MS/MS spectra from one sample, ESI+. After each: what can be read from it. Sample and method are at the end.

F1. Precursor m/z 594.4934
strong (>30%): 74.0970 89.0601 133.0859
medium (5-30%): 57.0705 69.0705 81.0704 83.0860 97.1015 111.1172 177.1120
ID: Composition C32H68NO8+; not identified further. (p = 0.91). It comes off at 10.6 min.
Fragment ions: 57.0705 C4H9+ | 69.0705 C5H9+ | 81.0704 C6H9+ | 83.0860 C6H11+ | 97.1015 C7H13+ | 111.1172 C8H15+

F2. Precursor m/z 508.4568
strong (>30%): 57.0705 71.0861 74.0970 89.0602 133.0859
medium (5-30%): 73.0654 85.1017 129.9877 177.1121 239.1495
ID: Composition C28H62NO6+; not identified further. (p = 0.98). It comes off at 11.0 min.
Fragment ions: 57.0705 C4H9+ | 71.0861 C5H11+ | 73.0654 C4H9O+ | 85.1017 C6H13+ | 239.1495 C10H23O6+

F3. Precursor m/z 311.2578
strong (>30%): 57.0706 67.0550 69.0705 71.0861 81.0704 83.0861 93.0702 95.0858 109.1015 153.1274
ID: Composition C19H35O3+; not identified further. Likely class: Fatty Acyls. (p = 1.00). It comes off at 10.1 min.
Fragment ions: 57.0706 C4H9+ | 67.0550 C5H7+ | 69.0705 C5H9+ | 71.0861 C5H11+ | 81.0704 C6H9+ | 83.0861 C6H11+ | 93.0702 C7H9+ | 95.0858 C7H11+ | 109.1015 C8H13+ | 153.1274 C10H17O+

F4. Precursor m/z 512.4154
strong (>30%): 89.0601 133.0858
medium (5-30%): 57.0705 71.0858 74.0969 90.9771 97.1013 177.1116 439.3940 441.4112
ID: Composition C26H58NO8+; not identified further. Likely class: Organooxygen compounds. (p = 0.95). It comes off at 13.3 min.
Fragment ions: 57.0705 C4H9+ | 71.0858 C5H11+ | 89.0601 C4H9O2+ | 97.1013 C7H13+ | 133.0858 C6H13O3+

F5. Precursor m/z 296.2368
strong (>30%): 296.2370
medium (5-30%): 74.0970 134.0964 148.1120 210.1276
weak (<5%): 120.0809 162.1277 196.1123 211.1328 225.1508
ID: Likely formula C21H29N ([M+H]+, ion C21H30N+). (p = 0.91). It comes off at 10.5 min.
Fragment ions: 74.0970 C4H12N+ | 120.0809 C8H10N+ | 134.0964 C9H12N+ | 148.1120 C10H14N+ | 162.1277 C11H16N+ | 196.1123 C14H14N+ | 210.1276 C15H16N+ (loss of C6H14) | 296.2370 C21H30N+ precursor

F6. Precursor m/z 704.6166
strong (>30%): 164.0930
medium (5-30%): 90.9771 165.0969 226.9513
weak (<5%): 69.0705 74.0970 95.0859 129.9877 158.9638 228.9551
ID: Lipid Cer 42:1;O4 (C42H83NO5, [M+Na]+); chains and positions are not fixed. This ion alone may not settle the call. (p = 0.92). It comes off at 12.9 min.
Fragment ions: 74.0970 C4H12N+ | 164.0930 C6H14NO4+

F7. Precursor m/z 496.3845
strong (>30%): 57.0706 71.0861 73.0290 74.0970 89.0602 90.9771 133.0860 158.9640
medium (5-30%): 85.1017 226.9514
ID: Composition C25H54NO8+; not identified further. (p = 0.91). It comes off at 10.0 min.
Fragment ions: 57.0706 C4H9+ | 71.0861 C5H11+ | 73.0290 C3H5O2+ | 85.1017 C6H13+ | 89.0602 C4H9O2+ | 133.0860 C6H13O3+

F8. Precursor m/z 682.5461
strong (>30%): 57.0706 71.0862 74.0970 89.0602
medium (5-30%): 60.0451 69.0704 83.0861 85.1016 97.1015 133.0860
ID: Composition C36H76NO10+; not identified further. (p = 0.91). It comes off at 10.6 min.
Fragment ions: 57.0706 C4H9+ | 69.0704 C5H9+ | 71.0862 C5H11+ | 83.0861 C6H11+ | 85.1016 C6H13+ | 97.1015 C7H13+

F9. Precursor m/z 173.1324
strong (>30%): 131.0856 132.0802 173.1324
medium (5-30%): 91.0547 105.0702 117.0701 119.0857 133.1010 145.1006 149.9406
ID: Composition C13H17+; not identified further. May be an in-source fragment. (p = 0.97). It comes off at 10.4 min.
Fragment ions: 91.0547 C7H7+ (loss of C6H10) | 105.0702 C8H9+ (loss of C5H8) | 117.0701 C9H9+ (loss of C4H8) | 119.0857 C9H11+ (loss of C4H6) | 131.0856 C10H11+ (loss of C3H6) | 133.1010 C10H13+ (loss of C3H4) | 145.1006 C11H13+ (loss of C2H4) | 173.1324 C13H17+ precursor

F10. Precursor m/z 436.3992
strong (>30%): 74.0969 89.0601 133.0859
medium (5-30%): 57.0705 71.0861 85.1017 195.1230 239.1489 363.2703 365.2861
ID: Composition C24H54NO5+; not identified further. Likely class: Organooxygen compounds. (p = 0.99). It comes off at 10.6 min.
Fragment ions: 57.0705 C4H9+ | 71.0861 C5H11+ | 85.1017 C6H13+ | 195.1230 C8H19O5+

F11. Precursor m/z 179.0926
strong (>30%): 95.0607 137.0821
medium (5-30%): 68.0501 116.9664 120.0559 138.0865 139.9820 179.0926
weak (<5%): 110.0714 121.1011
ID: Composition C8H11N4O+; not identified further. (p = 1.00). It comes off at 14.8 min.
Fragment ions: 68.0501 C4H6N+ | 95.0607 C5H7N2+ (loss of C3H4N2O) | 110.0714 C5H8N3+ (loss of C3H3NO) | 120.0559 C6H6N3+ (loss of C2H5NO) | 137.0821 C6H9N4+ (loss of C2H2O) | 179.0926 C8H11N4O+ precursor

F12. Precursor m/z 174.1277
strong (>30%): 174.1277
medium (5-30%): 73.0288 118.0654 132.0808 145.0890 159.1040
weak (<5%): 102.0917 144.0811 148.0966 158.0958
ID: Likely formula C12H15N ([M+H]+, ion C12H16N+). (p = 0.95). It comes off at 11.5 min.
Structure candidates for C12H15N [M+H]+, most likely first: 2,2,4-Trimethyl-1,2-dihydroquinoline, CC1=CC(C)(C)Nc2ccccc21: 0.43 | none of these: 0.57
Fragment ions: 118.0654 C8H8N+ (loss of C4H8) | 132.0808 C9H10N+ (loss of C3H6) | 144.0811 C10H10N+ (loss of C2H6) | 145.0890 C10H11N+• | 159.1040 C11H13N+• | 174.1277 C12H16N+ precursor

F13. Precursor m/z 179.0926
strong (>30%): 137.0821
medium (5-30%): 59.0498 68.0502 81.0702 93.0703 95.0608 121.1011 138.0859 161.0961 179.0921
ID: Composition C8H11N4O+; not identified further. (p = 1.00). It comes off at 14.4 min.
Fragment ions: 59.0498 C3H7O+ | 68.0502 C4H6N+ | 81.0702 C6H9+ (loss of C2H2N4O) | 95.0608 C5H7N2+ (loss of C3H4N2O) | 137.0821 C6H9N4+ (loss of C2H2O) | 179.0921 C8H11N4O+ precursor

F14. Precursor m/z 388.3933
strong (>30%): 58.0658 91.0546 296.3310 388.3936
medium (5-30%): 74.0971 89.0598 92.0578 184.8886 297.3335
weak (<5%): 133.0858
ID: N-Benzyldimethylstearyl ammonium, CCCCCCCCCCCCCCCCCC[N+](C)(C)Cc1ccccc1 or a close isomer (C27H50N, [M]+). Likely class: Benzene and substituted derivatives. (p = 0.94). It comes off at 12.4 min.
Structure candidates for C27H50N [M]+, most likely first: N-Benzyldimethylstearyl ammonium, CCCCCCCCCCCCCCCCCC[N+](C)(C)Cc1ccccc1: 0.94 | none of these: 0.06
Fragment ions: 58.0658 C3H8N+ | 74.0971 C4H12N+ | 91.0546 C7H7+ | 388.3936 C27H50N+ precursor

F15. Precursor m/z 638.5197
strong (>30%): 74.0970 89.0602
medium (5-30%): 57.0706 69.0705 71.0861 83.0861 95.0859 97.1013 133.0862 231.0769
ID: Composition C34H72NO9+; not identified further. Likely class: Organooxygen compounds. (p = 0.97). It comes off at 10.6 min.
Fragment ions: 57.0706 C4H9+ | 69.0705 C5H9+ | 71.0861 C5H11+ | 83.0861 C6H11+ | 95.0859 C7H11+ | 97.1013 C7H13+

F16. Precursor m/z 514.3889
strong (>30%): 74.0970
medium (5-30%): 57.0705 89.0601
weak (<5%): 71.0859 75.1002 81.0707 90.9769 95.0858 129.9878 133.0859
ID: Composition C32H52NO4+; not identified further. (p = 0.94). It comes off at 10.4 min.
Fragment ions: 57.0705 C4H9+

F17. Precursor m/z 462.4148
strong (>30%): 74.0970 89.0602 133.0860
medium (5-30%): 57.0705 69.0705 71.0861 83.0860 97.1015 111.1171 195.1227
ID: Composition C26H56NO5+; not identified further. Likely class: Organooxygen compounds. (p = 0.95). It comes off at 10.7 min.
Fragment ions: 57.0705 C4H9+ | 69.0705 C5H9+ | 71.0861 C5H11+ | 83.0860 C6H11+ | 97.1015 C7H13+ | 111.1171 C8H15+ | 195.1227 C8H19O5+

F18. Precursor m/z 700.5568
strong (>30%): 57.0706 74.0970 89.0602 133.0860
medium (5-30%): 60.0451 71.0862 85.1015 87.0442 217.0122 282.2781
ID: Composition C36H78NO11+; not identified further. Likely class: Organooxygen compounds. (p = 0.98). It comes off at 10.5 min.
Fragment ions: 57.0706 C4H9+ | 71.0862 C5H11+ | 85.1015 C6H13+ | 87.0442 C4H7O2+ | 89.0602 C4H9O2+ | 133.0860 C6H13O3+

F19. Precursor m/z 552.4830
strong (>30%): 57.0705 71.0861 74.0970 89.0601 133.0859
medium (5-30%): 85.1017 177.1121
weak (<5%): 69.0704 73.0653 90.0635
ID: Composition C30H66NO7+; not identified further. Likely class: Organooxygen compounds. (p = 0.99). It comes off at 11.0 min.
Fragment ions: 57.0705 C4H9+ | 69.0704 C5H9+ | 71.0861 C5H11+ | 73.0653 C4H9O+ | 85.1017 C6H13+

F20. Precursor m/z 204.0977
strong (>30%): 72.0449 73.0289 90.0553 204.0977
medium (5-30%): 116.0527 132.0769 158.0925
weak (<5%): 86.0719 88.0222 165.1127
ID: Best ion formula, uncertain: C7H14N3O4+. (p = 0.82). It comes off at 13.5 min.
Fragment ions: 72.0449 C3H6NO+ | 73.0289 C3H5O2+ | 86.0719 C3H8N3+ | 90.0553 C3H8NO2+ | 132.0769 C4H10N3O2+ (loss of C3H4O2) | 158.0925 C6H12N3O2+ (loss of CH2O2) | 204.0977 C7H14N3O4+ precursor

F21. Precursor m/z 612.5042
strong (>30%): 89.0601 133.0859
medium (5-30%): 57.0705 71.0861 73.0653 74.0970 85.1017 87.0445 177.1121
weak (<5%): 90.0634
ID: Composition C32H70NO9+; not identified further. Likely class: Organooxygen compounds. (p = 0.99). It comes off at 10.6 min.
Fragment ions: 57.0705 C4H9+ | 71.0861 C5H11+ | 73.0653 C4H9O+ | 85.1017 C6H13+ | 87.0445 C4H7O2+

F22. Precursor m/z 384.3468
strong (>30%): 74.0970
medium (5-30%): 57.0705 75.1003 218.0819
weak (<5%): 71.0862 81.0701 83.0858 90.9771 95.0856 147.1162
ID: Composition C23H46NO3+; not identified further. (p = 0.99). It comes off at 10.2 min.
Fragment ions: 57.0705 C4H9+ | 74.0970 C4H12N+

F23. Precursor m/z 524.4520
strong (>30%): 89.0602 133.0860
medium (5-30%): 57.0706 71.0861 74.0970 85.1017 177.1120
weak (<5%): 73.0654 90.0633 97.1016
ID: Composition C28H62NO7+; not identified further. Likely class: Organooxygen compounds. (p = 0.99). It comes off at 10.6 min.
Fragment ions: 57.0706 C4H9+ | 71.0861 C5H11+ | 73.0654 C4H9O+ | 85.1017 C6H13+

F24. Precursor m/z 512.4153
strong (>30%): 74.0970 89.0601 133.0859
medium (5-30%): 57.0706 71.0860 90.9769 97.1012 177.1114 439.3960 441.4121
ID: Composition C26H58NO8+; not identified further. Likely class: Organooxygen compounds. (p = 0.95). It comes off at 12.7 min.
Fragment ions: 57.0706 C4H9+ | 71.0860 C5H11+ | 89.0601 C4H9O2+ | 97.1012 C7H13+ | 133.0859 C6H13O3+

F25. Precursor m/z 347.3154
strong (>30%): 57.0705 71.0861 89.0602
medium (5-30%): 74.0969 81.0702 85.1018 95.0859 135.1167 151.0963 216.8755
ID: Likely formula C20H42O4 ([M+H]+, ion C20H43O4+). Likely class: Organooxygen compounds. (p = 0.95). It comes off at 10.3 min.
Structure candidates for C20H42O4 [M+H]+, most likely first: 2-[2-(2-tetradecoxyethoxy)ethoxy]ethanol, CCCCCCCCCCCCCCOCCOCCOCCO: 0.52 | none of these: 0.48
Fragment ions: 57.0705 C4H9+ | 71.0861 C5H11+ | 81.0702 C6H9+ | 85.1018 C6H13+ | 95.0859 C7H11+ | 135.1167 C10H15+ | 151.0963 C6H15O4+

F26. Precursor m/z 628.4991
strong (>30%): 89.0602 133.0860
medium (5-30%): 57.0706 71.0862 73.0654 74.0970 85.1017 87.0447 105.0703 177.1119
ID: Best ion formula, uncertain: C32H70NO10+. Likely class: Organooxygen compounds. (p = 0.88). It comes off at 10.1 min.
Fragment ions: 57.0706 C4H9+ | 71.0862 C5H11+ | 73.0654 C4H9O+ | 85.1017 C6H13+ | 87.0447 C4H7O2+ | 89.0602 C4H9O2+ | 105.0703 C8H9+ | 133.0860 C6H13O3+ | 177.1119 C8H17O4+

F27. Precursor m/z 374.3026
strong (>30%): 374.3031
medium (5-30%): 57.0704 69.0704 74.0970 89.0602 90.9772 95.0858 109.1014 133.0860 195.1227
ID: Composition C22H41NNaO2+; not identified further. This ion alone may not settle the call. (p = 0.95). It comes off at 10.1 min.
Fragment ions: 57.0704 C4H9+ | 69.0704 C5H9+ | 74.0970 C4H12N+ | 95.0858 C7H11+ | 109.1014 C8H13+ | 374.3031 C22H41NNaO2+ precursor

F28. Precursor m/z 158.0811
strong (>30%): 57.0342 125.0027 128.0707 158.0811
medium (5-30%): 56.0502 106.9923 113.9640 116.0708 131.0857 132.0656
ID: Composition C7H12NO3+; not identified further. (p = 0.97). It comes off at 14.4 min.
Fragment ions: 56.0502 C3H6N+ | 57.0342 C3H5O+ | 116.0708 C5H10NO2+ (loss of C2H2O) | 128.0707 C6H10NO2+ (loss of CH2O) | 132.0656 C5H10NO3+ (loss of C2H2) | 158.0811 C7H12NO3+ precursor

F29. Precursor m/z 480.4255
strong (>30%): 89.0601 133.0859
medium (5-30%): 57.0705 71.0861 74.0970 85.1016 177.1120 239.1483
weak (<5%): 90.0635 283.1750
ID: Composition C26H58NO6+; not identified further. Likely class: Organooxygen compounds. (p = 0.98). It comes off at 10.6 min.
Fragment ions: 57.0705 C4H9+ | 71.0861 C5H11+ | 85.1016 C6H13+

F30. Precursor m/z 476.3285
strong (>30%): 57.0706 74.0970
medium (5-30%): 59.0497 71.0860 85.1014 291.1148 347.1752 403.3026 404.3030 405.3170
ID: Composition C28H47NO3P+; not identified further. This ion alone may not settle the call. (p = 0.92). It comes off at 10.7 min.
Fragment ions: 57.0706 C4H9+ | 71.0860 C5H11+ | 85.1014 C6H13+ | 291.1148 C16H20O3P+

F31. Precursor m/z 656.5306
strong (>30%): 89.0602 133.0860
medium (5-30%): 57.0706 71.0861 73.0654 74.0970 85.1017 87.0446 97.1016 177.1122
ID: Composition C34H74NO10+; not identified further. (p = 1.00). It comes off at 10.6 min.
Fragment ions: 57.0706 C4H9+ | 71.0861 C5H11+ | 73.0654 C4H9O+ | 85.1017 C6H13+ | 87.0446 C4H7O2+ | 97.1016 C7H13+

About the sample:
Source given for the study: environmental samples
Instrument: Q Exactive HF
Preparation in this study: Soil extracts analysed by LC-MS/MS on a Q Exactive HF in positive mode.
Run details: method: positive mode LC-MS/MS, Q Exactive HF; material: forest soil; setting: forest
Dataset: Tuebingen Forest Soil Meta-Metabolome
Repository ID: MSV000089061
